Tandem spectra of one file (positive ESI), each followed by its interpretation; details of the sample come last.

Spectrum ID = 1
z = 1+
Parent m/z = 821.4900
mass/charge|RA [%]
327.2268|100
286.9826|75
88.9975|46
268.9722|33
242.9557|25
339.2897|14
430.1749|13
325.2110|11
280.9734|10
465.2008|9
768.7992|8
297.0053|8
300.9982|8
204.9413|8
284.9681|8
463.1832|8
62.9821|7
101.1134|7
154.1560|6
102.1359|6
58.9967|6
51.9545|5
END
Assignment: Unassigned. Elutes at 7.8 min.

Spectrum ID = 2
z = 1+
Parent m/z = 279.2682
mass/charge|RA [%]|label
279.2684|100|C19H35O+ (precursor)
81.0701|75|C6H9+ (loss of C13H26O)
95.0857|72|C7H11+ (loss of C12H24O)
83.0858|62|C6H11+ (loss of C13H24O)
69.0702|60|C5H9+
67.0546|58|C5H7+
121.1013|55|C9H13+ (loss of C10H22O)
135.1169|51|C10H15+ (loss of C9H20O)
109.1012|48|C8H13+ (loss of C11H22O)
97.1014|40|C7H13+ (loss of C12H22O)
261.2574|32|C19H33+ (loss of H2O)
93.0699|29|C7H9+ (loss of C12H26O)
123.1168|26|C9H15+ (loss of C10H20O)
107.0856|22|C8H11+ (loss of C11H24O)
55.0547|21|C4H7+
111.1170|18|C8H15+ (loss of C11H20O)
57.0703|17|C4H9+
257.0847|15|
149.1327|14|C11H17+ (loss of C8H18O)
149.0234|9|
71.0859|7|C5H11+
97.0654|6|C6H9O+ (loss of C13H26)
END
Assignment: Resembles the [M+H-H2O]+ spectrum of FA 16:1 (m/z 237.2213); the precursor differs by +C3H6. Ion formula C19H35O+. Suggests C3H6 more (longer chain). Treat the relationship as a lead only. Elutes at 8.1 min.

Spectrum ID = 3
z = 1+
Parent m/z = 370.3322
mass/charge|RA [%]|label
86.0966|100|C5H12N+
132.1020|67|C6H14NO2+
71.0858|4|C5H11+
95.0858|4|C7H11+
57.0704|4|C4H9+
END
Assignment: C22H44NO3+; most likely C22H43NO3 as [M+H]+. No structure assigned. Likely class: Carboxylic acids and derivatives. Elutes at 8.2 min.
Possible structures for C22H43NO3 [M+H]+ (probability): Leu-C16:0, CCCCCCCCCCCCCCCC(=O)NC(CC(C)C)C(=O)O (30%); N-Palmitoyl isoleucine, CCCCCCCCCCCCCCCC(=O)NC(C(=O)O)C(C)CC (9%); something else (61%)

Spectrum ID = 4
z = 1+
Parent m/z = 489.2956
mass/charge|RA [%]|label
489.2955|100|C23H47NaO7P+ (precursor)
148.9974|44|C2H7NaO4P+
341.3067|14|
381.2966|6|C21H42NaO4+ (loss of C2H5O3P)
57.0704|5|C4H9+
71.0859|4|C5H11+
223.0334|4|
174.8071|3|
377.1245|3|
165.0590|3|
78.9728|2|
END
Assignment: C23H47NaO7P+; most likely C23H47O7P as [M+Na]+. No structure assigned. Likely class: Glycerophospholipids. Elutes at 8.9 min.
Possible structures for C23H47O7P [M+Na]+ (probability): CCCCCCCCCCCCCCCCCC(=O)OCC(O)COP(=O)(OC)OC (in silico) (17%); CCCCCCCCCCCCCCCCCC(=O)OCC(O)COP(=O)(O)OCC (in silico) (6%); something else (77%)

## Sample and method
Species: Mus musculus
MS platform: Q Exactive
Preparation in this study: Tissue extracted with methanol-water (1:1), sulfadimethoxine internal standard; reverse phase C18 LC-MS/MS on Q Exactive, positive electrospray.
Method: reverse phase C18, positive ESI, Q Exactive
Material: jejunum
Extract: methanol-water (1:1)
Project: ABX 3D Mouse Plates 1-16
